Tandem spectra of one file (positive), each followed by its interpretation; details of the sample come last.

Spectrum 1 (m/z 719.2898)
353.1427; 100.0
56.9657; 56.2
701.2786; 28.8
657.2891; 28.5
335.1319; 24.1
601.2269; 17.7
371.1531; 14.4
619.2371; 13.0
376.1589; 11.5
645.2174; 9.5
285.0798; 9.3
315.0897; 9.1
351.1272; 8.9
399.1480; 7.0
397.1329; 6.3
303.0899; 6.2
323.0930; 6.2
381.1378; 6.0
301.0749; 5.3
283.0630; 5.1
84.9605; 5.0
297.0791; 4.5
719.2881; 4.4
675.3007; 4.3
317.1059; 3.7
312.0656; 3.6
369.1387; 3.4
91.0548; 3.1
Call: No confident match or formula. Collision energy 27.5.

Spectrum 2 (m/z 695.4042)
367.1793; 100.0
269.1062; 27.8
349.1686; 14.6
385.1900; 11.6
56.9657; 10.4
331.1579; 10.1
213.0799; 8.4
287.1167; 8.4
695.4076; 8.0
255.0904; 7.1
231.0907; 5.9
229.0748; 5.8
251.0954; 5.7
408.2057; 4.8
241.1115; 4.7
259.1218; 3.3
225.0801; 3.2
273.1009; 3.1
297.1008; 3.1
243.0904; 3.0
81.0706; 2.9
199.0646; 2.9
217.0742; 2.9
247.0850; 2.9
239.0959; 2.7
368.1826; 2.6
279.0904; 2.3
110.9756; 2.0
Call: No confident match or formula. Collision energy 27.5.

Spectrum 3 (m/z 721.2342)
179.0704; 100.0 C10H11O3+
151.0755; 39.9 C9H11O2+
439.1395; 16.6 C24H23O8+
505.1502; 11.9
493.1497; 11.3 C27H25O9+
469.1503; 7.4 C25H25O9+
136.0520; 7.1
523.1603; 5.7 C28H27O10+
148.0519; 5.5
427.1389; 5.4 C23H23O8+
451.1386; 4.7 C25H23O8+
85.0291; 4.6 C4H5O2+
192.0782; 3.2
121.0652; 3.0
69.0344; 2.5
107.0496; 2.4
191.0703; 2.4
81.0706; 2.3
91.0549; 2.0
95.0861; 1.8
81.0343; 1.5
97.0290; 1.5
177.0550; 1.5
180.0739; 1.5
93.0704; 1.4
79.0549; 1.3
67.0551; 1.2
108.0575; 1.2
Call: Best formula C34H40O17 as [M+H]+; not identified further. Collision energy 27.5.

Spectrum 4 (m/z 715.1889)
105.0340; 100.0 C7H5O+
303.0502; 47.0 C15H11O7+
251.0918; 7.4 C13H15O5+
177.0550; 5.0 C10H9O3+
95.0498; 4.8 C6H7O+
53.0395; 3.3
145.0287; 2.4
229.0503; 2.1
577.1138; 2.1
83.0499; 2.0
137.0596; 1.7
153.0185; 1.5
137.0234; 1.4
85.0292; 1.3
257.0451; 1.3
441.0594; 1.3
619.1219; 1.2
121.0290; 1.1
Call: Ion formula C34H35O17+; adduct and structure open. Likely class: Flavonoids. Collision energy 27.5.

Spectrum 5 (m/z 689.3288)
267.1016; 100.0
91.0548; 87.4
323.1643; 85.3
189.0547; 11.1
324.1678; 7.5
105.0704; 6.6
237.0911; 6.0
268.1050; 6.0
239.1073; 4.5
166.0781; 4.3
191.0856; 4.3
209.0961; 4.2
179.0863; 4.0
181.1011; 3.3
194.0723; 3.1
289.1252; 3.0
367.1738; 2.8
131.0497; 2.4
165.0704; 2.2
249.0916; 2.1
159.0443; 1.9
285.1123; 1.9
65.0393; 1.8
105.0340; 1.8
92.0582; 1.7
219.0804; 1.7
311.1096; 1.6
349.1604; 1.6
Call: No confident match or formula. Collision energy 27.5.

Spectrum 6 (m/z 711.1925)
255.0653; 100.0 C15H11O4+
463.1392; 36.3 C26H23O8+
283.0603; 34.0 C16H11O5+
445.1284; 26.9 C26H21O7+
285.0758; 22.4 C16H13O5+
711.1924; 18.3 precursor
284.0678; 13.2 C16H12O5+•
625.1922; 11.0 C32H33O13+ (C3H2O3 lost)
131.0494; 8.5 C9H7O+
171.0806; 8.3 C12H11O+
667.2021; 8.3 C34H35O14+ (CO2 lost)
161.0599; 6.3 C10H9O2+
413.1024; 5.4 C25H17O6+
163.0755; 5.3 C10H11O2+
105.0704; 4.1 C8H9+
146.0365; 4.1
209.0594; 3.4
133.0650; 3.1
69.0344; 2.9
85.0290; 2.9
240.0778; 2.9
103.0548; 2.7
81.0343; 2.6
123.0078; 2.6
147.0442; 2.6
229.0864; 2.6
162.0675; 2.4
256.0697; 2.4
Call: C35H35O16+; most likely C35H34O16 as [M+H]+. No structure assigned. Likely class: Isoflavonoids. Collision energy 27.5.

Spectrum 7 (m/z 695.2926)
166.0864; 100.0 C9H12NO2+
148.0758; 24.5 C9H10NO+
178.0499; 15.6 C9H8NO3+
287.1390; 15.1 C16H19N2O3+
106.0656; 13.4 C7H8N+
506.1930; 11.4 C27H28N3O7+
538.2183; 9.9 C28H32N3O8+
188.0344; 9.4 C10H6NO3+
138.0914; 8.6 C8H12NO+
265.0971; 8.0 C16H13N2O2+
293.0921; 7.1 C17H13N2O3+
331.1290; 7.1 C17H19N2O5+
313.1190; 6.6 C17H17N2O4+
136.0759; 6.2 C8H10NO+
269.1287; 6.1 C16H17N2O2+
110.0969; 5.8 C7H12N+
120.0811; 5.7 C8H10N+
227.1180; 5.6 C14H15N2O+
480.2175; 5.6 C31H30NO4+
464.1812; 5.3 C25H26N3O6+
253.0973; 5.0 C15H13N2O2+
287.0548; 5.0 C15H11O6+
108.0813; 4.9 C7H10N+
305.1495; 4.9 C16H21N2O4+
285.1230; 4.4 C16H17N2O3+
120.0447; 4.2 C7H6NO+
122.0605; 4.2 C7H8NO+
315.1339; 4.2 C17H19N2O4+
Call: C35H43N4O11+; most likely C35H42N4O11 as [M+H]+. No structure assigned. Likely class: Tetrapyrroles and derivatives. Collision energy 27.5.

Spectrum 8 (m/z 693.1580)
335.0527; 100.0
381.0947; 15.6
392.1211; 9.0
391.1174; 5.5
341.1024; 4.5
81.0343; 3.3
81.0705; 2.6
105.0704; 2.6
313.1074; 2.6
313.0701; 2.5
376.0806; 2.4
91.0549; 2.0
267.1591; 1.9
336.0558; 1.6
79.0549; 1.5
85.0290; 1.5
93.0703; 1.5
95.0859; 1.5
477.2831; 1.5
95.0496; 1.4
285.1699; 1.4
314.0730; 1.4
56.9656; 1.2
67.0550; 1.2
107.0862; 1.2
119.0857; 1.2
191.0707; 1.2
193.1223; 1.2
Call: Unassigned. Collision energy 27.5.

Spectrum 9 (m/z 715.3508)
715.3513; 100.0 precursor
553.2991; 18.4 C27H46NaO10+
365.1054; 3.5 C12H22NaO11+
421.1304; 2.2
259.0786; 2.0 C9H16NaO7+
391.2454; 1.8 C21H36NaO5+
203.0531; 1.5 C6H12NaO6+
347.0952; 1.5 C12H20NaO10+
95.0861; 1.0 C7H11+
185.0427; 0.9 C6H10NaO5+
317.1977; 0.9
81.0705; 0.6
161.0602; 0.6
554.2977; 0.6
76.9292; 0.5
81.0342; 0.5
93.0706; 0.5
109.1016; 0.5
133.0351; 0.5
Call: C33H56NaO15+; most likely C33H56O15 as [M+Na]+. No structure assigned. Collision energy 27.5.

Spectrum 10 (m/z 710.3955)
351.2532; 100.0 C21H35O4+
93.0705; 38.2 C7H9+
81.0706; 32.5 C6H9+
95.0861; 27.7 C7H11+
79.0550; 27.0 C6H7+
107.0860; 26.5 C8H11+
277.2165; 24.8 C18H29O2+
259.2059; 24.5 C18H27O+
105.0704; 23.7 C8H9+
67.0551; 23.5 C5H7+
121.1015; 21.7 C9H13+
91.0548; 21.3 C7H7+
119.0859; 20.4 C9H11+
133.1014; 17.8 C10H13+
135.1171; 15.4 C10H15+
131.0858; 14.9 C10H11+
147.1169; 14.3 C11H15+
145.1014; 13.8 C11H13+
57.0344; 13.5 C3H5O+
85.0291; 12.8 C4H5O2+
109.1016; 12.2 C8H13+
159.1170; 11.5 C12H15+
61.0293; 10.1 C2H5O2+
69.0708; 10.0 C5H9+
241.1954; 9.6 C18H25+
55.0552; 9.1 C4H7+
117.0703; 9.0 C9H9+
149.1325; 8.5 C11H17+
Call: C33H60NO15+; most likely C33H56O15 as [M+NH4]+. No structure assigned. Collision energy 27.5.

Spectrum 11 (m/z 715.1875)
105.0340; 100.0 C7H5O+
233.0811; 24.4 C13H13O4+
303.0501; 23.7 C15H11O7+
251.0918; 5.8 C13H15O5+
111.0445; 5.4 C6H7O2+
83.0499; 4.2 C5H7O+
95.0498; 3.5
53.0395; 2.8
137.0236; 1.1
229.0491; 1.1
106.0372; 1.0
Call: Ion formula C34H35O17+; adduct and structure open. Likely class: Flavonoids. Collision energy 27.5.

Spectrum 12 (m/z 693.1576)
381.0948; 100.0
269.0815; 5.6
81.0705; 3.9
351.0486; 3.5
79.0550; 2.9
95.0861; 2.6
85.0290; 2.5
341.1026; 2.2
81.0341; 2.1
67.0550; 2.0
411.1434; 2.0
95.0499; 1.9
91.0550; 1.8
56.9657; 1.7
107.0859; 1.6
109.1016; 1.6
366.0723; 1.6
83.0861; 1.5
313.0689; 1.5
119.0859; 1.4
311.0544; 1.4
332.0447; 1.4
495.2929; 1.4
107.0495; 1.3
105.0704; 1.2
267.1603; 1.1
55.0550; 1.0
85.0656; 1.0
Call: Not annotated. Collision energy 27.5.

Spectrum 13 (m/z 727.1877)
271.0602; 100.0 C15H11O5+
479.1342; 83.1 C26H23O9+
299.0552; 47.6 C16H11O6+
461.1235; 23.9 C26H21O8+
301.0706; 18.4 C16H13O6+
300.0628; 17.5 C16H12O6+•
256.0369; 11.7 C14H8O5+•
85.0291; 10.6 C4H5O2+
131.0493; 10.0 C9H7O+
69.0343; 9.9 C4H5O+
641.1873; 9.3 C32H33O14+ (C3H2O3 lost)
81.0342; 8.6 C5H5O+
163.0756; 8.4 C10H11O2+
127.0393; 8.2 C6H7O3+
109.0289; 6.6 C6H5O2+
239.0340; 6.5
155.0493; 6.1 C11H7O+
449.1234; 6.0 C25H21O8+
683.1989; 6.0 C34H35O15+ (CO2 lost)
97.0290; 5.9 C5H5O2+
183.0443; 5.2 C12H7O2+
161.0601; 4.8 C10H9O2+
147.0445; 4.7 C9H7O2+
286.0473; 4.7
211.0393; 4.5 C13H7O3+
146.0363; 4.2
145.0287; 3.9
99.0445; 3.2
Call: Best ion formula, uncertain: C35H35O17+. Collision energy 27.5.

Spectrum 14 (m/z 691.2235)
397.1284; 100.0 C22H21O7+
165.0549; 14.5 C9H9O3+
85.0291; 11.6 C4H5O2+
177.0547; 10.5 C10H9O3+
229.0858; 10.3 C14H13O3+
178.0626; 9.5
133.0286; 9.4 C8H5O2+
201.0548; 7.8 C12H9O3+
153.0546; 6.8 C8H9O3+
107.0497; 6.4 C7H7O+
187.0754; 6.0 C12H11O2+
211.0754; 5.6 C14H11O2+
69.0343; 4.9 C4H5O+
219.0652; 4.9 C12H11O4+
97.0290; 4.7 C5H5O2+
73.0292; 4.3 C3H5O2+
173.0601; 4.3 C11H9O2+
159.0437; 3.5
398.1329; 3.5
127.0390; 3.3
147.0442; 3.3
69.9918; 2.6
145.0651; 2.6
163.0382; 2.6
167.0337; 2.5
79.0549; 2.4
379.1182; 2.4
119.0493; 2.3
Call: C33H39O16+; most likely C33H38O16 as [M+H]+. No structure assigned. Collision energy 27.5.

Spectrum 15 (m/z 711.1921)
255.0654; 100.0 C15H11O4+
463.1393; 82.1 C26H23O8+
283.0603; 40.6 C16H11O5+
285.0758; 19.7 C16H13O5+
445.1287; 19.7 C26H21O7+
711.1923; 19.0 precursor
284.0678; 16.7 C16H12O5+•
85.0291; 10.4 C4H5O2+
69.0344; 9.3 C4H5O+
171.0807; 8.5 C12H11O+
81.0343; 7.5 C5H5O+
127.0394; 6.7 C6H7O3+
163.0754; 6.7 C10H11O2+
625.1926; 6.7 C32H33O13+ (C3H2O3 lost)
131.0494; 6.4 C9H7O+
161.0599; 5.2 C10H9O2+
433.1283; 5.2 C25H21O7+
109.0289; 4.7 C6H5O2+
97.0292; 4.3 C5H5O2+
667.2026; 4.2 C34H35O14+ (CO2 lost)
105.0704; 4.1 C8H9+
464.1447; 3.7
209.0600; 3.3
240.0779; 3.1
146.0365; 2.9
123.0081; 2.8
133.0648; 2.8
137.0596; 2.8
Call: C35H35O16+; most likely C35H34O16 as [M+H]+. No structure assigned. Likely class: Isoflavonoids. Collision energy 27.5.

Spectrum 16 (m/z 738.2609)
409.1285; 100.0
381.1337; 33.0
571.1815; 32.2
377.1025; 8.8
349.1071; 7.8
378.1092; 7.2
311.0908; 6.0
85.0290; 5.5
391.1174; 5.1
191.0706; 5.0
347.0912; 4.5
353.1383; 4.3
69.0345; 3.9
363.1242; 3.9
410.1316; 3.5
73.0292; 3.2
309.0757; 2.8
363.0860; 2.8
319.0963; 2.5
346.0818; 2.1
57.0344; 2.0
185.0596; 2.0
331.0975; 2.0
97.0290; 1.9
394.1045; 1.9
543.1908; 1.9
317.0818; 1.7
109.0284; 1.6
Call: Unknown. Collision energy 27.5.

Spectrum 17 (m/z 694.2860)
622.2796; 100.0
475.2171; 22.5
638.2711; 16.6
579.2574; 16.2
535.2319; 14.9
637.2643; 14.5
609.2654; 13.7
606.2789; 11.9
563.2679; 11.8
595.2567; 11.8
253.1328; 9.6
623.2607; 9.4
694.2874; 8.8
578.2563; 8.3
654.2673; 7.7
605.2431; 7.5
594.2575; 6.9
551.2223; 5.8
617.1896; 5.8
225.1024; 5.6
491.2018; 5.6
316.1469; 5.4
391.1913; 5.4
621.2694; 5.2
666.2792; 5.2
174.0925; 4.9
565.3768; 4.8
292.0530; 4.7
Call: Unknown. Collision energy 27.5.

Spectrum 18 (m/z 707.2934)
550.2188; 100.0 C29H32N3O8+
551.2257; 46.0 C26H35N2O11+
568.2287; 31.0 C29H34N3O9+
293.0918; 27.9 C17H13N2O3+
249.1024; 20.2 C16H13N2O+
413.1501; 17.7 C25H21N2O4+
657.2559; 17.5 C35H37N4O9+ (CH6O2 lost)
265.0975; 16.1 C16H13N2O2+
397.1403; 15.3 C21H21N2O6+
277.0974; 15.0 C17H13N2O2+
472.1502; 14.7 C26H22N3O6+
237.1023; 14.3 C15H13N2O+
339.1341; 13.5 C19H19N2O4+
166.0865; 13.1 C9H12NO2+
138.0914; 13.0 C8H12NO+
279.1126; 12.0 C17H15N2O2+
110.0968; 11.3 C7H12N+
351.0982; 10.8 C19H15N2O5+
411.1439; 9.8 C23H23O7+
412.1477; 9.7
307.1082; 8.8 C18H15N2O3+
278.1049; 8.7
524.2406; 8.7 C28H34N3O7+
120.0810; 8.6 C8H10N+
108.0812; 8.1 C7H10N+
446.1683; 7.8
518.1912; 7.4
267.1134; 7.0 C16H15N2O2+
Call: C36H43N4O11+; most likely C36H42N4O11 as [M+H]+. No structure assigned. Collision energy 27.5.

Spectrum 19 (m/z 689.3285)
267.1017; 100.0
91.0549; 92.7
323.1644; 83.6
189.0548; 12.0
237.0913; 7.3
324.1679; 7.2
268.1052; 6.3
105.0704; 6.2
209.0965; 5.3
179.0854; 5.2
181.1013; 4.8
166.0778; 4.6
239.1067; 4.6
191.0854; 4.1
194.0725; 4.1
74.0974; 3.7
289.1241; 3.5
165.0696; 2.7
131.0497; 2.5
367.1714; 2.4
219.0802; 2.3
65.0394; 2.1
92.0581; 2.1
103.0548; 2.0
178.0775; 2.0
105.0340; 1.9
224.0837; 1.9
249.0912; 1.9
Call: Not annotated. Collision energy 27.5.

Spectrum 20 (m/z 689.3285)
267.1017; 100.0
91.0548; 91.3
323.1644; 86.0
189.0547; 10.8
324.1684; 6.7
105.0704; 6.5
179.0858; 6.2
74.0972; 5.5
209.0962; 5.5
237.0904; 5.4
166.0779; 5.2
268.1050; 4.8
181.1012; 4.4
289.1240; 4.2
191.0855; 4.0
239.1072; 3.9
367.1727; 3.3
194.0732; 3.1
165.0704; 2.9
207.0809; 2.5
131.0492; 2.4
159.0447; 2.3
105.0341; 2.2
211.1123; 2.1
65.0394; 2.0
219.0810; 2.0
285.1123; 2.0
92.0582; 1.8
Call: Unknown. Collision energy 27.5.

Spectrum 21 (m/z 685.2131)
523.1602; 100.0 C28H27O10+
313.0706; 83.4 C17H13O6+
285.0759; 65.5 C16H13O5+
505.1501; 16.8 C28H25O9+
315.0861; 14.7 C17H15O6+
257.0810; 11.7 C15H13O4+
214.0626; 11.0 C13H10O3+•
153.0183; 6.2 C7H5O4+
201.0911; 5.9 C13H13O2+
85.0291; 5.0 C4H5O2+
161.0599; 4.7 C10H9O2+
158.0727; 4.6
186.0679; 4.5
242.0577; 4.0
69.0343; 3.9
314.0758; 3.8
133.0649; 3.3
524.1635; 3.3
167.0703; 3.2
193.0861; 3.2
270.0522; 3.2
300.0629; 3.1
493.1505; 3.0
105.0704; 2.8
131.0494; 2.6
132.0573; 2.5
191.0706; 2.5
103.0549; 2.4
Call: C34H37O15+; most likely C34H36O15 as [M+H]+. No structure assigned. Likely class: Isoflavonoids. Collision energy 27.5.

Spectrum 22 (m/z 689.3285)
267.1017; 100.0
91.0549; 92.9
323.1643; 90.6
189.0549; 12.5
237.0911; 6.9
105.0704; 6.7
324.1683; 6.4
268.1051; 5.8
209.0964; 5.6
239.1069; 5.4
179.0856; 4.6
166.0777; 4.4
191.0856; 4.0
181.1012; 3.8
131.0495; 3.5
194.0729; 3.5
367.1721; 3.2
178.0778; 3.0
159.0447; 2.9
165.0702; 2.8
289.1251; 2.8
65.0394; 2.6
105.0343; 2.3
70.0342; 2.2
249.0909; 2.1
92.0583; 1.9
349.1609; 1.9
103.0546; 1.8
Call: Not annotated. Collision energy 27.5.

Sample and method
Study organism: Amorpha fruticosa
Mass spectrometer: Q Exactive
Project: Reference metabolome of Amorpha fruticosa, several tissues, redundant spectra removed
